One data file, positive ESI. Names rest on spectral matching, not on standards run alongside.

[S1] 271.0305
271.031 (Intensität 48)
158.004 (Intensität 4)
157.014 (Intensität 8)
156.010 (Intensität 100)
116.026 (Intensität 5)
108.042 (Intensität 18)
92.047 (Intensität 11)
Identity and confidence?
[M+H]+ of sulfamethizole (C9H10N4O2S2); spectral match. Cc1nnc(NS(=O)(=O)c2ccc(N)cc2)s1. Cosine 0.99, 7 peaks. Eluted at 149 s.
Peak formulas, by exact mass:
  108.042: C4H4N4+•
  116.026: C3H6N3S+ (C6H5NO2S lost)
  156.010: C4H4N4OS+•
  271.031: C9H11N4O2S2+ (precursor)

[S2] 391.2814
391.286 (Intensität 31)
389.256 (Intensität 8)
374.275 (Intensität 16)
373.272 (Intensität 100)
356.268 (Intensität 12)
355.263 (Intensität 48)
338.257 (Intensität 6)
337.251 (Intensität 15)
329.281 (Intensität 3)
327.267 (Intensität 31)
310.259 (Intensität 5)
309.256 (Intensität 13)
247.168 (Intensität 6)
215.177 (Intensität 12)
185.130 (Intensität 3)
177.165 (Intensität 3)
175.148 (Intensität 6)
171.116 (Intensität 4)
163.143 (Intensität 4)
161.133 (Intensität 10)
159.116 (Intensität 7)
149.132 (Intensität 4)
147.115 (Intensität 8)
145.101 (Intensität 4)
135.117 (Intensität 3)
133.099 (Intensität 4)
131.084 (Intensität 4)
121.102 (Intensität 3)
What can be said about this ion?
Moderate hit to 12-Ketolithocholic acid, CC(CCC(=O)O)C1CCC2C3CCC4CC(O)CCC4(C)C3CC(=O)C12C; C24H38O4 as [M+H]+. The formula is firmer than the structure. The isomer 3a,7k-chenodeoxy-cholic-acid (CC(CCC(=O)O)C1CCC2C3C(=O)CC4CC(O)CCC4(C)C3CCC12C) fits about as well. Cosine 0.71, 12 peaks. Eluted at 294 s.
Peak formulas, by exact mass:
  145.101: C11H13+
  149.132: C11H17+
  161.133: C12H17+
  247.168: C16H23O2+ (C8H16O2 lost)
  309.256: C23H33+ (CH6O4 lost)
  327.267: C23H35O+ (CH2O2 + H2O lost)
  337.251: C24H33O+ (3 H2O lost)
  355.263: C24H35O2+ (2 H2O lost)
  373.272: C24H37O3+ (H2O lost)
  391.286: C24H39O4+ (precursor)

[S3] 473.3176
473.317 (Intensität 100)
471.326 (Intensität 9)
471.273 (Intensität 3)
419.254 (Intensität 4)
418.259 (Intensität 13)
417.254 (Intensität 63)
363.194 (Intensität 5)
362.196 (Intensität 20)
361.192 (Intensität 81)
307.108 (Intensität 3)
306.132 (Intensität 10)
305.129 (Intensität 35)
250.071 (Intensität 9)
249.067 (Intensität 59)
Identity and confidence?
Ion C29H46O3P+, likely [M+H]+ of C29H45O3P; structure open. (p = 0.92). Eluted at 500 s.
Chance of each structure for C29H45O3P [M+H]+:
  CC(C)(C)c1ccc(OP(C)(=O)Oc2ccc(C(C)(C)C)cc2C(C)(C)C)c(C(C)(C)C)c1, p=0.25
  bis(2,4-ditert-butylphenyl) methyl phosphite, COP(Oc1ccc(C(C)(C)C)cc1C(C)(C)C)Oc1ccc(C(C)(C)C)cc1C(C)(C)C, p=0.14
  Cc1cc(C(C)(C)C)c(OP(O)Oc2ccc(C(C)(C)C)cc2C(C)(C)C)c(C(C)(C)C)c1, p=0.11
  none of these, p=0.50
Peak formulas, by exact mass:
  249.067: C13H14O3P+
  305.129: C17H22O3P+ (C12H24 lost)
  361.192: C21H30O3P+ (C8H16 lost)
  417.254: C25H38O3P+ (C4H8 lost)
  473.317: C29H46O3P+ (precursor)

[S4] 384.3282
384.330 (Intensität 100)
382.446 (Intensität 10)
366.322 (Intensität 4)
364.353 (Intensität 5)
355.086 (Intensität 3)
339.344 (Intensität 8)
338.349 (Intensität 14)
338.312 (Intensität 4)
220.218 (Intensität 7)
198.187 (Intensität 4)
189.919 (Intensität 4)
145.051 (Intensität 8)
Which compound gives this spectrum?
No confident match or formula. Eluted at 499 s.

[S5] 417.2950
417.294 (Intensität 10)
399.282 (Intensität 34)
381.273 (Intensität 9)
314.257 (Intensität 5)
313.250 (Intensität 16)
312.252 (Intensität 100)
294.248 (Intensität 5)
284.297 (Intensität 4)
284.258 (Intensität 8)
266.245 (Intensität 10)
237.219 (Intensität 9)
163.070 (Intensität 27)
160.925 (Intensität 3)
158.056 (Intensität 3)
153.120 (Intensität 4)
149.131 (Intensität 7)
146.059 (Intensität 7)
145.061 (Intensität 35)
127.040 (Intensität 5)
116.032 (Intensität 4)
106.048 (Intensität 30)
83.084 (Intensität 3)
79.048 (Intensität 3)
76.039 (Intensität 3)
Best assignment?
Ion C21H41N2O6+, likely [M+H]+ of C21H40N2O6; structure open. (p = 0.96). Eluted at 334 s.
Chance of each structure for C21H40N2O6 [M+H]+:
  CCCCCCCCCCCCCC(O)CC(=O)NCC(=O)NC(CO)C(=O)O (in silico), p=0.20
  CC(C)CCCCCCCCCCC(O)CC(=O)NCC(=O)NC(CO)C(=O)O (in silico), p=0.04
  none of these, p=0.76
Peak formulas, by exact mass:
  145.061: C5H9N2O3+
  146.059: C9H8NO+
  163.070: C5H11N2O4+
  237.219: C16H29O+ (C5H12N2O5 lost)
  284.258: C17H34NO2+ (C4H7NO4 lost)
  312.252: C18H34NO3+ (C3H7NO3 lost)
  313.250: C17H33N2O3+ (C4H8O3 lost)
  381.273: C21H37N2O4+ (2 H2O lost)
  399.282: C21H39N2O5+ (H2O lost)
  417.294: C21H41N2O6+ (precursor)

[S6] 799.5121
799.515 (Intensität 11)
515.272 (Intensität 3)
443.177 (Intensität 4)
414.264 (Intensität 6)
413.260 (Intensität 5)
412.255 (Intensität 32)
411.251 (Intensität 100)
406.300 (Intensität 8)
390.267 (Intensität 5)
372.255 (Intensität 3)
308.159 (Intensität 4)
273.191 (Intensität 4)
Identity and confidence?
The ion is C48H72NaO8+. (p = 0.97). Eluted at 308 s.

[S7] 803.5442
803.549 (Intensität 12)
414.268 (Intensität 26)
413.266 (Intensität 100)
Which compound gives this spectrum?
The ion is C48H76NaO8+. Class: Steroids and steroid derivatives. (p = 1.00). Eluted at 303 s.

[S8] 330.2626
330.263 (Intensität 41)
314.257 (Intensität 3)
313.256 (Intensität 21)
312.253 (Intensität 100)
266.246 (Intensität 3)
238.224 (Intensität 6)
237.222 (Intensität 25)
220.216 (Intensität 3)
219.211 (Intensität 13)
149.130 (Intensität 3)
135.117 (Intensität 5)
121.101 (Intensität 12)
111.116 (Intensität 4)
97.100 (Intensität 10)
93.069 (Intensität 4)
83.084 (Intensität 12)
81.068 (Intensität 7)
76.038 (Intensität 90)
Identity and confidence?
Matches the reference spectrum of 3-hydroxyhexadecanoyl glycine. Formula C18H35NO4, ion [M+H]+, structure CCCCCCCCCCCCCC(O)CC(=O)NCC(=O)O. Chain isomers are possible. Eluted at 363 s.
Peak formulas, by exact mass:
  93.069: C7H9+
  111.116: C8H15+
  121.101: C9H13+
  135.117: C10H15+ (C8H21NO4 lost)
  219.211: C16H27+ (C2H9NO4 lost)
  237.222: C16H29O+ (C2H7NO3 lost)
  266.246: C17H32NO+ (CH2O2 + H2O lost)
  312.253: C18H34NO3+ (H2O lost)
  330.263: C18H36NO4+ (precursor)

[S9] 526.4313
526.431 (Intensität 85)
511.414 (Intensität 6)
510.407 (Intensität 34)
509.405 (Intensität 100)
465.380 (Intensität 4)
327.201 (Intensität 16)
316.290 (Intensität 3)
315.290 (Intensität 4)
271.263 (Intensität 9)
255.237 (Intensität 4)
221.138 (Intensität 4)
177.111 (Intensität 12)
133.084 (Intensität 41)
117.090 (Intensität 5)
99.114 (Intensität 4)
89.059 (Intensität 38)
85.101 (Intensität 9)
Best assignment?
Ion C27H60NO8+, likely [M+NH4]+ of C27H56O8; structure open. (p = 0.91). Eluted at 415 s.
Chance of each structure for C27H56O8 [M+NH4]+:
  CCCCCCCCCCCCCOCCOCCOCCOCCOCCOCCOCCO, p=0.23
  CC(C)CCCCCCCCCCOCCOCCOCCOCCOCCOCCOCCO, p=0.16
  none of these, p=0.61
Peak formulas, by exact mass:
  85.101: C6H13+
  117.090: C6H13O2+
  271.263: C17H35O2+
  327.201: C14H31O8+ (C13H29N lost)
  465.380: C25H53O7+ (C2H7NO lost)
  509.405: C27H57O8+ (NH3 lost)
  526.431: C27H60NO8+ (precursor)

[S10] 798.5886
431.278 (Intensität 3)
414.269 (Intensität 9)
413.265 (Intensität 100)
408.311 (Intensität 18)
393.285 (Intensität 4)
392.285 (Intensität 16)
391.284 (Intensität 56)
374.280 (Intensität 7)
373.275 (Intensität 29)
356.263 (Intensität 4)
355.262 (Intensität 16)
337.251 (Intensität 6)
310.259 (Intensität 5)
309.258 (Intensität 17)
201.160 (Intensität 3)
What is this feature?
The ion is C48H80NO8+. This ion alone may not settle the call. (p = 0.92). Eluted at 304 s.
Peak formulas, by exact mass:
  309.258: C23H33+
  337.251: C24H33O+
  355.262: C24H35O2+
  391.284: C24H39O4+
  393.285: C20H41O7+
  408.311: C24H42NO4+
  413.265: C26H37O4+

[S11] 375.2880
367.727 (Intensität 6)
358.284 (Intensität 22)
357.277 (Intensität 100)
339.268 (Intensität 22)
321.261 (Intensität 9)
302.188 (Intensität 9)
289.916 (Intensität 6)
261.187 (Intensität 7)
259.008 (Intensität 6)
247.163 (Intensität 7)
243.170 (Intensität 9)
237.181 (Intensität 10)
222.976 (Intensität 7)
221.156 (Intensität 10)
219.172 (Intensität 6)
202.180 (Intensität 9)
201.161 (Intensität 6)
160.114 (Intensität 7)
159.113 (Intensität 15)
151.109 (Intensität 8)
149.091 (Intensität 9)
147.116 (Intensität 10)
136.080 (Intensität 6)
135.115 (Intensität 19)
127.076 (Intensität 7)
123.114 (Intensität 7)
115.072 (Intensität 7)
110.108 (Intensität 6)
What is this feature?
The ion is C24H39O3+. Class: Steroids and steroid derivatives. (p = 0.98). Eluted at 301 s.
Peak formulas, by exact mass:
  147.116: C11H15+
  339.268: C24H35O+ (2 H2O lost)
  357.277: C24H37O2+ (H2O lost)
  358.284: C24H38O2+•

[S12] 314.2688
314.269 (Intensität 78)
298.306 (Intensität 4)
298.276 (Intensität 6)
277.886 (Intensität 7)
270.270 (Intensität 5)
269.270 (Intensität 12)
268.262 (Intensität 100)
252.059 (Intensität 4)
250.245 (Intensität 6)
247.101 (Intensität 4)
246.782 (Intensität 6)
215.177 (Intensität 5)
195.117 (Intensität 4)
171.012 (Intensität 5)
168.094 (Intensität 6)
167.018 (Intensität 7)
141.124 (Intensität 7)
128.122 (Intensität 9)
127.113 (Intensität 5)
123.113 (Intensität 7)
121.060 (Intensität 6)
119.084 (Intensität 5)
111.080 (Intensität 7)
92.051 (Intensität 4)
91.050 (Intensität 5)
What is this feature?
The ion is C18H36NO3+. (p = 0.96). Eluted at 306 s.
Peak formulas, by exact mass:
  111.080: C7H11O+
  119.084: C9H11+ (C9H25NO3 lost)
  268.262: C17H34NO+ (CH2O2 lost)
  314.269: C18H36NO3+ (precursor)

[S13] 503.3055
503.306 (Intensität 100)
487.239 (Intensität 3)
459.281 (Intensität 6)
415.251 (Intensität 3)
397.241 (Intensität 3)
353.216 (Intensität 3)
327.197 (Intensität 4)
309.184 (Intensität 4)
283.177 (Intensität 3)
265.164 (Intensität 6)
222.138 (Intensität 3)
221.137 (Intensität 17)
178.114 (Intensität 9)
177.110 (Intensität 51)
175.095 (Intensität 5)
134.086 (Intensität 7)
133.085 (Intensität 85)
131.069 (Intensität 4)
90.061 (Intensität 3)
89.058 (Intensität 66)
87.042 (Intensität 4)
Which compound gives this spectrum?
Putatively undecaethylene glycol (C22H46O12, [M+H]+): OCCOCCOCCOCCOCCOCCOCCOCCOCCOCCOCCO. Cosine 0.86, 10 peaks. Eluted at 167 s.
Peak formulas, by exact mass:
  131.069: C6H11O3+
  133.085: C6H13O3+ (*CCOCCOCCO)
  175.095: C8H15O4+
  221.137: C10H21O5+ (*CCOCCOCCOCCOCCO)
  265.164: C12H25O6+ (*CCOCCOCCOCCOCCOCCO)
  459.281: C20H43O11+ (C2H4O lost)
  503.306: C22H47O12+ (precursor)

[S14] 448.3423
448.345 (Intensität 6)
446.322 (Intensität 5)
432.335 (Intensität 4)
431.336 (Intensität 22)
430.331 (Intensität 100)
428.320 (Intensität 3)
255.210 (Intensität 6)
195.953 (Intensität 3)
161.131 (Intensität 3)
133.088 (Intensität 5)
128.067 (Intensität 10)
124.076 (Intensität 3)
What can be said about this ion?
The ion is C27H46NO4+. (p = 1.00). Eluted at 234 s.
Peak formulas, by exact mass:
  255.210: C19H27+ (C8H19NO4 lost)
  430.331: C27H44NO3+ (H2O lost)
  448.345: C27H46NO4+ (precursor)

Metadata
Source: Homo sapiens
MS platform: maXis
Study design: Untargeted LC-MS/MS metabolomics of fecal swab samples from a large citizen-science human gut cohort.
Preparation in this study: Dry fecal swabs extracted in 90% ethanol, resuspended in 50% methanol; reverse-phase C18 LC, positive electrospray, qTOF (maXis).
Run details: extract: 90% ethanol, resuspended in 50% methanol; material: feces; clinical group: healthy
Title: AmericanGut3K dataset
Tags: Fecal
